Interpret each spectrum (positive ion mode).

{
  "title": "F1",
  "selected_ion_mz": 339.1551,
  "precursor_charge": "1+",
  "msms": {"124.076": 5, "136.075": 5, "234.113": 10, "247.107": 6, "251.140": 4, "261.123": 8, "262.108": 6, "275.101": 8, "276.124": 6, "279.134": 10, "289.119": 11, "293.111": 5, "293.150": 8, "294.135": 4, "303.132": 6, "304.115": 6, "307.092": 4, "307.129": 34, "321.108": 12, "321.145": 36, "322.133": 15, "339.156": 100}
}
Composition C16H23N2O6+; not identified further. Elutes at 182 s.
Peak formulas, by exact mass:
  m/z 339.156 C16H23N2O6+ (precursor)
  m/z 321.145 C16H21N2O5+
  m/z 294.135 C15H20NO5+
  m/z 293.150 C15H21N2O4+
  m/z 289.119 C15H17N2O4+
  m/z 279.134 C14H19N2O4+
  m/z 276.124 C15H18NO4+
  m/z 262.108 C14H16NO4+
  m/z 261.123 C14H17N2O3+
  m/z 251.140 C13H19N2O3+
  m/z 234.113 C13H16NO3+
  m/z 136.075 C8H10NO+
  m/z 124.076 C7H10NO+

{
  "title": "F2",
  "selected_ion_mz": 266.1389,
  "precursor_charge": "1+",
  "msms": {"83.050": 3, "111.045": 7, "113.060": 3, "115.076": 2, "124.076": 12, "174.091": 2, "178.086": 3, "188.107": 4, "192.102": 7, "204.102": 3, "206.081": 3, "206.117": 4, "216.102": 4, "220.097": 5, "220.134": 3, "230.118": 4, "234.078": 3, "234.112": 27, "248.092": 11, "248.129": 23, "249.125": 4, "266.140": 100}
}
Composition C14H20NO4+; not identified further. Elutes at 179 s.
Peak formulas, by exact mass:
  m/z 266.140 C14H20NO4+ (precursor)
  m/z 248.129 C14H18NO3+
  m/z 234.112 C13H16NO3+
  m/z 230.118 C14H16NO2+
  m/z 220.134 C13H18NO2+
  m/z 220.097 C12H14NO3+
  m/z 216.102 C13H14NO2+
  m/z 206.117 C12H16NO2+
  m/z 206.081 C11H12NO3+
  m/z 204.102 C12H14NO2+
  m/z 192.102 C11H14NO2+
  m/z 188.107 C12H14NO+
  m/z 124.076 C7H10NO+
  m/z 115.076 C6H11O2+
  m/z 113.060 C6H9O2+
  m/z 111.045 C6H7O2+
  m/z 83.050 C5H7O+

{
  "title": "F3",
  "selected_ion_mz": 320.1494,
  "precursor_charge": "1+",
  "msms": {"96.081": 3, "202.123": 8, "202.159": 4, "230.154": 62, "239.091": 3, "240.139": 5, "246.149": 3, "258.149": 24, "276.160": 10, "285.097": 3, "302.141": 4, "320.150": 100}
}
Likely formula C17H21NO5 ([M+H]+, ion C17H22NO5+). Elutes at 172 s.
Peak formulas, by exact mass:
  m/z 320.150 C17H22NO5+ (precursor)
  m/z 276.160 C16H22NO3+
  m/z 258.149 C16H20NO2+
  m/z 246.149 C15H20NO2+
  m/z 240.139 C16H18NO+
  m/z 230.154 C15H20NO+
  m/z 202.159 C14H20N+
  m/z 202.123 C13H16NO+
  m/z 96.081 C6H10N+

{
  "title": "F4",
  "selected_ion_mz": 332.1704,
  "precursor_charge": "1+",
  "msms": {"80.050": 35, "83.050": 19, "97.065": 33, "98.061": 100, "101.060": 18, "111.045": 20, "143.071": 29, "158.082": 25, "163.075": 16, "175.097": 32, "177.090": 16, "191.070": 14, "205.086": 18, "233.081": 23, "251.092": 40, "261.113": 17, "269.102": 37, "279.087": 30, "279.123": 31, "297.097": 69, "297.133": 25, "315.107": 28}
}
Composition C15H26NO7+; not identified further. Elutes at 166 s.
Peak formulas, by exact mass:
  m/z 297.133 C15H21O6+
  m/z 279.123 C15H19O5+
  m/z 269.102 C13H17O6+
  m/z 261.113 C15H17O4+
  m/z 251.092 C13H15O5+
  m/z 233.081 C13H13O4+
  m/z 205.086 C12H13O3+
  m/z 175.097 C8H15O4+
  m/z 163.075 C10H11O2+
  m/z 158.082 C7H12NO3+
  m/z 143.071 C7H11O3+
  m/z 111.045 C6H7O2+
  m/z 101.060 C5H9O2+
  m/z 98.061 C5H8NO+
  m/z 97.065 C6H9O+
  m/z 83.050 C5H7O+
  m/z 80.050 C5H6N+

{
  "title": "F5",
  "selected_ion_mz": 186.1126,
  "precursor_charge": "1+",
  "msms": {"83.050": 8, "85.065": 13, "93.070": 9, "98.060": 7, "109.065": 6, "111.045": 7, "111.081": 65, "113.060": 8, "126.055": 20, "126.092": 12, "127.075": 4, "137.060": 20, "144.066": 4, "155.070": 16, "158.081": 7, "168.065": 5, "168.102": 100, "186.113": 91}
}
Composition C9H16NO3+; not identified further. Elutes at 143 s.
Peak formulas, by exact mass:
  m/z 186.113 C9H16NO3+ (precursor)
  m/z 168.102 C9H14NO2+
  m/z 158.081 C7H12NO3+
  m/z 155.070 C8H11O3+
  m/z 144.066 C6H10NO3+
  m/z 137.060 C8H9O2+
  m/z 127.075 C7H11O2+
  m/z 126.092 C7H12NO+
  m/z 126.055 C6H8NO2+
  m/z 113.060 C6H9O2+
  m/z 111.081 C7H11O+
  m/z 111.045 C6H7O2+
  m/z 109.065 C7H9O+
  m/z 98.060 C5H8NO+
  m/z 93.070 C7H9+
  m/z 85.065 C5H9O+
  m/z 83.050 C5H7O+

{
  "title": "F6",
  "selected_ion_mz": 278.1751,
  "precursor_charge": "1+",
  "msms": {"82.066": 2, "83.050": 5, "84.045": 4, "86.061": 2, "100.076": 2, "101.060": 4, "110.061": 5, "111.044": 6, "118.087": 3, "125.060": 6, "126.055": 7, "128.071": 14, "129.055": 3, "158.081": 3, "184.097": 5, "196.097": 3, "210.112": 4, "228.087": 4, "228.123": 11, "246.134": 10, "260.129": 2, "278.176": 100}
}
Composition C16H24NO3+; not identified further. Elutes at 135 s.
Peak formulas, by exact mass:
  m/z 278.176 C16H24NO3+ (precursor)
  m/z 210.112 C11H16NO3+
  m/z 196.097 C10H14NO3+
  m/z 184.097 C9H14NO3+
  m/z 158.081 C7H12NO3+
  m/z 129.055 C6H9O3+
  m/z 128.071 C6H10NO2+
  m/z 126.055 C6H8NO2+
  m/z 125.060 C7H9O2+
  m/z 118.087 C5H12NO2+
  m/z 111.044 C6H7O2+
  m/z 110.061 C6H8NO+
  m/z 101.060 C5H9O2+
  m/z 100.076 C5H10NO+
  m/z 86.061 C4H8NO+
  m/z 84.045 C4H6NO+
  m/z 83.050 C5H7O+
  m/z 82.066 C5H8N+

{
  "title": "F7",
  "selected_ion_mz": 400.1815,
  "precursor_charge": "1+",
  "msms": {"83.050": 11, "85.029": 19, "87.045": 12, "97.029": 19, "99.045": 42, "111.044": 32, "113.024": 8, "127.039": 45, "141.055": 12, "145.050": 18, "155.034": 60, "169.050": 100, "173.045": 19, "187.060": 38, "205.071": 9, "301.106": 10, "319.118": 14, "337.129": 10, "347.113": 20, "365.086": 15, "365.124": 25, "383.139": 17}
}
Likely formula C15H26O11 ([M+NH4]+, ion C15H30NO11+). Elutes at 158 s.
Peak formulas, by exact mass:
  m/z 205.071 C8H13O6+
  m/z 187.060 C8H11O5+
  m/z 173.045 C7H9O5+
  m/z 169.050 C8H9O4+
  m/z 155.034 C7H7O4+
  m/z 145.050 C6H9O4+
  m/z 141.055 C7H9O3+
  m/z 127.039 C6H7O3+
  m/z 113.024 C5H5O3+
  m/z 111.044 C6H7O2+
  m/z 99.045 C5H7O2+
  m/z 97.029 C5H5O2+
  m/z 87.045 C4H7O2+
  m/z 85.029 C4H5O2+
  m/z 83.050 C5H7O+

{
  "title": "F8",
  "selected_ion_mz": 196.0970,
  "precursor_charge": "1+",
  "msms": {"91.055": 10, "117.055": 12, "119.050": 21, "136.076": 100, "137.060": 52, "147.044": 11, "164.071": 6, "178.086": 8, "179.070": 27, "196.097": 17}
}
Neutral formula C10H13NO3 ([M+H]+); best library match Tyrosine methyl ester, SMILES COC(=O)C(N)Cc1ccc(O)cc1. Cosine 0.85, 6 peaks. Elutes at 126 s.
Peak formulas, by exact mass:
  m/z 196.097 C10H14NO3+ (precursor)
  m/z 179.070 C10H11O3+
  m/z 147.044 C9H7O2+
  m/z 137.060 C8H9O2+
  m/z 136.076 C8H10NO+ tyrosine immonium
  m/z 119.050 C8H7O+
  m/z 91.055 C7H7+ benzyl/tropylium

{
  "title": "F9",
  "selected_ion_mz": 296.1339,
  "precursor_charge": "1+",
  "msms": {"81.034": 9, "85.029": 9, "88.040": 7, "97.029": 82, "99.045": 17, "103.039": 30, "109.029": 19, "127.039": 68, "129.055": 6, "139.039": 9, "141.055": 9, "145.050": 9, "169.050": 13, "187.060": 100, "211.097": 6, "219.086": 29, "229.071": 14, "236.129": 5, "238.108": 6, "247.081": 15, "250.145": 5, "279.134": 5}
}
Likely formula C11H18O8 ([M+NH4]+, ion C11H22NO8+). Elutes at 111 s.
Peak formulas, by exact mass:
  m/z 247.081 C10H15O7+
  m/z 229.071 C10H13O6+
  m/z 219.086 C9H15O6+
  m/z 187.060 C8H11O5+
  m/z 169.050 C8H9O4+
  m/z 145.050 C6H9O4+
  m/z 141.055 C7H9O3+
  m/z 139.039 C7H7O3+
  m/z 129.055 C6H9O3+
  m/z 127.039 C6H7O3+
  m/z 109.029 C6H5O2+
  m/z 103.039 C4H7O3+
  m/z 99.045 C5H7O2+
  m/z 97.029 C5H5O2+
  m/z 85.029 C4H5O2+
  m/z 81.034 C5H5O+

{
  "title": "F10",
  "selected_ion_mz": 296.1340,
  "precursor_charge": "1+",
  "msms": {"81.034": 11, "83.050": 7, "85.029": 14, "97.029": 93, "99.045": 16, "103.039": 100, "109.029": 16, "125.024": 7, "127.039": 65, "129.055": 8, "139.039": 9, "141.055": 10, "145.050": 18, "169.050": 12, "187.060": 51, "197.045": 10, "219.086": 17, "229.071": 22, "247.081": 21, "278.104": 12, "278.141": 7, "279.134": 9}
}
Likely formula C11H18O8 ([M+NH4]+, ion C11H22NO8+). Elutes at 141 s.
Peak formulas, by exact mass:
  m/z 247.081 C10H15O7+
  m/z 229.071 C10H13O6+
  m/z 219.086 C9H15O6+
  m/z 197.045 C9H9O5+
  m/z 187.060 C8H11O5+
  m/z 169.050 C8H9O4+
  m/z 145.050 C6H9O4+
  m/z 141.055 C7H9O3+
  m/z 139.039 C7H7O3+
  m/z 129.055 C6H9O3+
  m/z 127.039 C6H7O3+
  m/z 125.024 C6H5O3+
  m/z 109.029 C6H5O2+
  m/z 103.039 C4H7O3+
  m/z 99.045 C5H7O2+
  m/z 97.029 C5H5O2+
  m/z 85.029 C4H5O2+
  m/z 83.050 C5H7O+
  m/z 81.034 C5H5O+

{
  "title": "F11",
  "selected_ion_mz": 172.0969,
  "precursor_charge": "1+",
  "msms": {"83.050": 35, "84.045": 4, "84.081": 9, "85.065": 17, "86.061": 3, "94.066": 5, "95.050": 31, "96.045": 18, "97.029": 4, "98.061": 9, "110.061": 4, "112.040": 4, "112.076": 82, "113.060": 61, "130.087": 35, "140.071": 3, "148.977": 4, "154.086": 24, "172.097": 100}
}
Composition C8H14NO3+; not identified further. Elutes at 120 s.
Peak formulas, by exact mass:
  m/z 172.097 C8H14NO3+ (precursor)
  m/z 154.086 C8H12NO2+
  m/z 140.071 C7H10NO2+
  m/z 130.087 C6H12NO2+
  m/z 113.060 C6H9O2+
  m/z 112.076 C6H10NO+
  m/z 112.040 C5H6NO2+
  m/z 110.061 C6H8NO+
  m/z 98.061 C5H8NO+
  m/z 97.029 C5H5O2+
  m/z 96.045 C5H6NO+
  m/z 95.050 C6H7O+
  m/z 94.066 C6H8N+
  m/z 86.061 C4H8NO+
  m/z 85.065 C5H9O+
  m/z 84.081 C5H10N+
  m/z 84.045 C4H6NO+
  m/z 83.050 C5H7O+

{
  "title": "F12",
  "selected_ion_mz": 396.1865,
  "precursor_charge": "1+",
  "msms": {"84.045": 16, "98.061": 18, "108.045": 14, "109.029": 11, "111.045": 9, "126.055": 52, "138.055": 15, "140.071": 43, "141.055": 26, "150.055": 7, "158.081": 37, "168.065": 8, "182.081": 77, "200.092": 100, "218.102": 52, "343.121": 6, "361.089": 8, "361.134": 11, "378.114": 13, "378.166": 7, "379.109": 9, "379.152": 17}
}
Likely formula C16H29NO10 ([M+H]+, ion C16H30NO10+). Class: Organooxygen compounds. Elutes at 160 s.
Peak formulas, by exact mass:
  m/z 218.102 C9H16NO5+
  m/z 200.092 C9H14NO4+
  m/z 182.081 C9H12NO3+
  m/z 168.065 C8H10NO3+
  m/z 158.081 C7H12NO3+
  m/z 150.055 C8H8NO2+
  m/z 141.055 C7H9O3+
  m/z 140.071 C7H10NO2+
  m/z 138.055 C7H8NO2+
  m/z 126.055 C6H8NO2+
  m/z 111.045 C6H7O2+
  m/z 109.029 C6H5O2+
  m/z 108.045 C6H6NO+
  m/z 98.061 C5H8NO+
  m/z 84.045 C4H6NO+

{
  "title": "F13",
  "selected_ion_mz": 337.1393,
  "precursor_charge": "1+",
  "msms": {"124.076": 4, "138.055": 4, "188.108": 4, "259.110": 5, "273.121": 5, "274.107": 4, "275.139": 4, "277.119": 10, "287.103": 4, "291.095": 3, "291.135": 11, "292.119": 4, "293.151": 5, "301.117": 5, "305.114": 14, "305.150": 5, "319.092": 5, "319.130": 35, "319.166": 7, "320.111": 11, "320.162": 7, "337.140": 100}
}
Likely formula C16H20N2O6 ([M+H]+, ion C16H21N2O6+). Elutes at 153 s.
Peak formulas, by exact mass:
  m/z 337.140 C16H21N2O6+ (precursor)
  m/z 319.130 C16H19N2O5+
  m/z 305.114 C15H17N2O5+
  m/z 293.151 C15H21N2O4+
  m/z 292.119 C15H18NO5+
  m/z 291.135 C15H19N2O4+
  m/z 287.103 C15H15N2O4+
  m/z 277.119 C14H17N2O4+
  m/z 275.139 C15H19N2O3+
  m/z 273.121 C12H19NO6+•
  m/z 188.108 C12H14NO+
  m/z 138.055 C7H8NO2+
  m/z 124.076 C7H10NO+

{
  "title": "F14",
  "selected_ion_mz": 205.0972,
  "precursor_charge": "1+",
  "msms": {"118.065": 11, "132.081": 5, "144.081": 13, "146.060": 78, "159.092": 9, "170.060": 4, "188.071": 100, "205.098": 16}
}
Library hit: Tryptophan; C11H12N2O2; [M+H]+; NC(Cc1c[nH]c2ccccc12)C(=O)O. Alternative with the same formula: O=C(O)CNCc1c[nH]c2ccccc12. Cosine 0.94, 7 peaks. Elutes at 158 s.
Peak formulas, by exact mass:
  m/z 205.098 C11H13N2O2+ (precursor)
  m/z 188.071 C11H10NO2+
  m/z 170.060 C11H8NO+
  m/z 159.092 C10H11N2+
  m/z 146.060 C9H8NO+
  m/z 144.081 C10H10N+
  m/z 132.081 C9H10N+
  m/z 118.065 C8H8N+

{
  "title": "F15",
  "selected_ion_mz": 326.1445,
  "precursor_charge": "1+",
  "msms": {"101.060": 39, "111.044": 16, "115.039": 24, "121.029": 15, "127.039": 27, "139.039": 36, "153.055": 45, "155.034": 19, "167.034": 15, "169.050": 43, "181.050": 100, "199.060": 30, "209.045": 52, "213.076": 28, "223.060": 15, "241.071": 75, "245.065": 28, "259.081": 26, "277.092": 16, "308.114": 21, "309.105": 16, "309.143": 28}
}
Composition C12H24NO9+; not identified further. Elutes at 155 s.
Peak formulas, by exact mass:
  m/z 277.092 C11H17O8+
  m/z 259.081 C11H15O7+
  m/z 241.071 C11H13O6+
  m/z 223.060 C11H11O5+
  m/z 213.076 C10H13O5+
  m/z 209.045 C10H9O5+
  m/z 199.060 C9H11O5+
  m/z 181.050 C9H9O4+
  m/z 169.050 C8H9O4+
  m/z 167.034 C8H7O4+
  m/z 155.034 C7H7O4+
  m/z 153.055 C8H9O3+
  m/z 139.039 C7H7O3+
  m/z 127.039 C6H7O3+
  m/z 121.029 C7H5O2+
  m/z 115.039 C5H7O3+
  m/z 111.044 C6H7O2+
  m/z 101.060 C5H9O2+

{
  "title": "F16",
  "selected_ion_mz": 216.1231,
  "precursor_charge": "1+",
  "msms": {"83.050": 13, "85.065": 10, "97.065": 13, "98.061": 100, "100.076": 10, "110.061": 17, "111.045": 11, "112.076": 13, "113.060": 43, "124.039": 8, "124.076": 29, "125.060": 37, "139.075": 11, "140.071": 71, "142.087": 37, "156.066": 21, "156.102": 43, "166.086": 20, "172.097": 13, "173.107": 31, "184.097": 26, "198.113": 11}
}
Unassigned. Elutes at 139 s.

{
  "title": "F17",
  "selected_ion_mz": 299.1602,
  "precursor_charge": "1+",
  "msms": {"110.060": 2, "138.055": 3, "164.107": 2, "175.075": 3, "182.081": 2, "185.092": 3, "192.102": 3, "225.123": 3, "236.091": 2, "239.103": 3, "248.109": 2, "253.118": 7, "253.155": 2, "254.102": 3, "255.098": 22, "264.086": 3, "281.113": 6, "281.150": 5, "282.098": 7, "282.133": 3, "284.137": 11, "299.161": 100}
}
Composition C14H23N2O5+; not identified further. Elutes at 131 s.
Peak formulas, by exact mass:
  m/z 299.161 C14H23N2O5+ (precursor)
  m/z 284.137 C13H20N2O5+•
  m/z 281.150 C14H21N2O4+
  m/z 255.098 C11H15N2O5+
  m/z 253.155 C13H21N2O3+
  m/z 253.118 C12H17N2O4+
  m/z 239.103 C11H15N2O4+
  m/z 192.102 C11H14NO2+
  m/z 185.092 C8H13N2O3+
  m/z 182.081 C9H12NO3+
  m/z 175.075 C11H11O2+
  m/z 164.107 C10H14NO+
  m/z 138.055 C7H8NO2+
  m/z 110.060 C6H8NO+

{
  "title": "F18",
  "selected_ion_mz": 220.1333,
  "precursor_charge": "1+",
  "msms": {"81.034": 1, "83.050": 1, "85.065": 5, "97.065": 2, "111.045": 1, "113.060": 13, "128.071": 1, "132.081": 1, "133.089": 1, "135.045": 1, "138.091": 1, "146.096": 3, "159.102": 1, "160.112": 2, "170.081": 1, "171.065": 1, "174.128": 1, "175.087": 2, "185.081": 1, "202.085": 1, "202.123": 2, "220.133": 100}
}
Likely formula C13H17NO2 ([M+H]+, ion C13H18NO2+). Elutes at 145 s.
Peak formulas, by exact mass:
  m/z 220.133 C13H18NO2+ (precursor)
  m/z 202.123 C13H16NO+
  m/z 174.128 C12H16N+
  m/z 160.112 C11H14N+
  m/z 146.096 C10H12N+
  m/z 138.091 C8H12NO+
  m/z 135.045 C8H7O2+
  m/z 133.089 C9H11N+•
  m/z 132.081 C9H10N+
  m/z 128.071 C6H10NO2+
  m/z 113.060 C6H9O2+
  m/z 111.045 C6H7O2+
  m/z 97.065 C6H9O+
  m/z 85.065 C5H9O+
  m/z 83.050 C5H7O+
  m/z 81.034 C5H5O+

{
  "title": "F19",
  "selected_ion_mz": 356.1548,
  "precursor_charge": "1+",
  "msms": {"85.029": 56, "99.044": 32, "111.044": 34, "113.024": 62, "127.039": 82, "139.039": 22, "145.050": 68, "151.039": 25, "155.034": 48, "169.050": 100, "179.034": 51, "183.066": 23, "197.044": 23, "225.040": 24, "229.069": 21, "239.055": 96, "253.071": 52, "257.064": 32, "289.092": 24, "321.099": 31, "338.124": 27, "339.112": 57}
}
Likely formula C13H22O10 ([M+NH4]+, ion C13H26NO10+). Elutes at 135 s.
Peak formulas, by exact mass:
  m/z 289.092 C12H17O8+
  m/z 253.071 C12H13O6+
  m/z 239.055 C11H11O6+
  m/z 225.040 C10H9O6+
  m/z 183.066 C9H11O4+
  m/z 179.034 C9H7O4+
  m/z 169.050 C8H9O4+
  m/z 155.034 C7H7O4+
  m/z 151.039 C8H7O3+
  m/z 145.050 C6H9O4+
  m/z 139.039 C7H7O3+
  m/z 127.039 C6H7O3+
  m/z 113.024 C5H5O3+
  m/z 111.044 C6H7O2+
  m/z 99.044 C5H7O2+
  m/z 85.029 C4H5O2+

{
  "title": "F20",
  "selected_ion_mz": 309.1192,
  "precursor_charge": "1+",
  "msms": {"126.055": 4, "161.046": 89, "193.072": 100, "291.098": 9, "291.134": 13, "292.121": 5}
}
Likely formula C13H16N4O5 ([M+H]+, ion C13H17N4O5+). Elutes at 120 s.
Ranked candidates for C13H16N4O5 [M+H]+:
  15% COC(=O)c1cn(C2CC(O)C(CO)O2)c2ncnc(N)c12 (in silico)
  85% something else
Peak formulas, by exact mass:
  m/z 193.072 C8H9N4O2+
  m/z 126.055 C6H8NO2+

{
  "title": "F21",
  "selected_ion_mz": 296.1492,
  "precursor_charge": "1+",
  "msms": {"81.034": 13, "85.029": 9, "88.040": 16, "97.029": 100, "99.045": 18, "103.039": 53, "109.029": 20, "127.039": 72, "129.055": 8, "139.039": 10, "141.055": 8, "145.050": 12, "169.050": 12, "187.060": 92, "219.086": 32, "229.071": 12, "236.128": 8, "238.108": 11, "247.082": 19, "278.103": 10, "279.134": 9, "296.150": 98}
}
Likely formula C15H21NO5 ([M+H]+, ion C15H22NO5+). Elutes at 120 s.
Peak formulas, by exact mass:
  m/z 296.150 C15H22NO5+ (precursor)
  m/z 238.108 C12H16NO4+
  m/z 236.128 C13H18NO3+
  m/z 187.060 C8H11O5+
  m/z 169.050 C8H9O4+
  m/z 145.050 C6H9O4+
  m/z 141.055 C7H9O3+
  m/z 139.039 C7H7O3+
  m/z 129.055 C6H9O3+
  m/z 127.039 C6H7O3+
  m/z 109.029 C6H5O2+
  m/z 103.039 C4H7O3+
  m/z 99.045 C5H7O2+
  m/z 97.029 C5H5O2+
  m/z 88.040 C3H6NO2+
  m/z 85.029 C4H5O2+
  m/z 81.034 C5H5O+

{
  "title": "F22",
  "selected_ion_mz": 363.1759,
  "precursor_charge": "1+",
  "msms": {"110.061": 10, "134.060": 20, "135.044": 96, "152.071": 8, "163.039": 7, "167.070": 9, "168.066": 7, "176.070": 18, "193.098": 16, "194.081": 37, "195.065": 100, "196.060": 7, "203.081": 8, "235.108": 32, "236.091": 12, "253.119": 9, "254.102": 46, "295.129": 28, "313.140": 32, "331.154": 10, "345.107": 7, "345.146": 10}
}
Likely formula C15H26N2O8 ([M+H]+, ion C15H27N2O8+). Elutes at 136 s.
Ranked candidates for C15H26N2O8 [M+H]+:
  14% COC(=O)C1(OC)CC(O)C(NC(C)=O)C(C(NC(C)=O)C(C)O)O1 (in silico)
  86% something else
Peak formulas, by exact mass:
  m/z 313.140 C14H21N2O6+
  m/z 295.129 C14H19N2O5+
  m/z 254.102 C12H16NO5+
  m/z 253.119 C12H17N2O4+
  m/z 235.108 C12H15N2O3+
  m/z 195.065 C10H11O4+
  m/z 194.081 C10H12NO3+
  m/z 193.098 C10H13N2O2+
  m/z 176.070 C10H10NO2+
  m/z 168.066 C8H10NO3+
  m/z 167.070 C9H11O3+
  m/z 163.039 C9H7O3+
  m/z 152.071 C8H10NO2+
  m/z 135.044 C8H7O2+
  m/z 134.060 C8H8NO+
  m/z 110.061 C6H8NO+

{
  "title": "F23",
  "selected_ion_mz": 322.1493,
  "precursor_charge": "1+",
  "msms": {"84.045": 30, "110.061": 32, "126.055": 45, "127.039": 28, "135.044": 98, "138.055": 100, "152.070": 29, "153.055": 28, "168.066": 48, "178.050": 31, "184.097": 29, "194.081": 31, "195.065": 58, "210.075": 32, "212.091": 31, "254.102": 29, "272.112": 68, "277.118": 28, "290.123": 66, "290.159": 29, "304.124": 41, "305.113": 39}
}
Likely formula C13H23NO8 ([M+H]+, ion C13H24NO8+). Elutes at 129 s.
Peak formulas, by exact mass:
  m/z 195.065 C10H11O4+
  m/z 194.081 C10H12NO3+
  m/z 184.097 C9H14NO3+
  m/z 168.066 C8H10NO3+
  m/z 153.055 C8H9O3+
  m/z 152.070 C8H10NO2+
  m/z 138.055 C7H8NO2+
  m/z 135.044 C8H7O2+
  m/z 127.039 C6H7O3+
  m/z 126.055 C6H8NO2+
  m/z 110.061 C6H8NO+
  m/z 84.045 C4H6NO+

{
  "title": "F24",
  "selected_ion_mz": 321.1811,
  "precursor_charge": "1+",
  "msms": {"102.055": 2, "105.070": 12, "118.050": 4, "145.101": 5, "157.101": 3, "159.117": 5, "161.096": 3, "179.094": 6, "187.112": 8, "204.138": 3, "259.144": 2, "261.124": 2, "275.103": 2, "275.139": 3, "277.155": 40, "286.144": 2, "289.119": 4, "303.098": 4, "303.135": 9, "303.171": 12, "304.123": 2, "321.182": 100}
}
Ion formula probably C17H25N2O4+. Elutes at 134 s.
Peak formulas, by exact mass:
  m/z 321.182 C17H25N2O4+ (precursor)
  m/z 303.171 C17H23N2O3+
  m/z 286.144 C17H20NO3+
  m/z 277.155 C15H21N2O3+
  m/z 275.139 C15H19N2O3+
  m/z 261.124 C14H17N2O3+
  m/z 204.138 C13H18NO+
  m/z 187.112 C13H15O+
  m/z 179.094 C10H13NO2+•
  m/z 161.096 C11H13O+
  m/z 159.117 C12H15+
  m/z 157.101 C12H13+
  m/z 145.101 C11H13+
  m/z 118.050 C4H8NO3+
  m/z 105.070 C8H9+
  m/z 102.055 C4H8NO2+

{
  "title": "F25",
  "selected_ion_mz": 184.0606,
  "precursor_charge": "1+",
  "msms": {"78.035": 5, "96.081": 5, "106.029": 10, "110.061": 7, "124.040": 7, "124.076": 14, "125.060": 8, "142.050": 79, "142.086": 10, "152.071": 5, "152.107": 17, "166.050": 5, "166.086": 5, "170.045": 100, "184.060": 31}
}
Likely formula C8H9NO4 ([M+H]+, ion C8H10NO4+). Elutes at 123 s.
Ranked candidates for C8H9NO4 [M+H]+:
  16% methyl 5-(dihydroxymethyl)pyridine-2-carboxylate, COC(=O)c1ccc(C(O)O)cn1
  84% something else
Peak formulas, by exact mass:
  m/z 184.060 C8H10NO4+ (precursor)
  m/z 170.045 C7H8NO4+
  m/z 166.050 C8H8NO3+
  m/z 142.050 C6H8NO3+
  m/z 125.060 C7H9O2+
  m/z 124.040 C6H6NO2+
  m/z 110.061 C6H8NO+
  m/z 106.029 C6H4NO+
  m/z 96.081 C6H10N+
  m/z 78.035 C5H4N+

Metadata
Source given for the study: environmental samples
Instrument: Q Exactive
Preparation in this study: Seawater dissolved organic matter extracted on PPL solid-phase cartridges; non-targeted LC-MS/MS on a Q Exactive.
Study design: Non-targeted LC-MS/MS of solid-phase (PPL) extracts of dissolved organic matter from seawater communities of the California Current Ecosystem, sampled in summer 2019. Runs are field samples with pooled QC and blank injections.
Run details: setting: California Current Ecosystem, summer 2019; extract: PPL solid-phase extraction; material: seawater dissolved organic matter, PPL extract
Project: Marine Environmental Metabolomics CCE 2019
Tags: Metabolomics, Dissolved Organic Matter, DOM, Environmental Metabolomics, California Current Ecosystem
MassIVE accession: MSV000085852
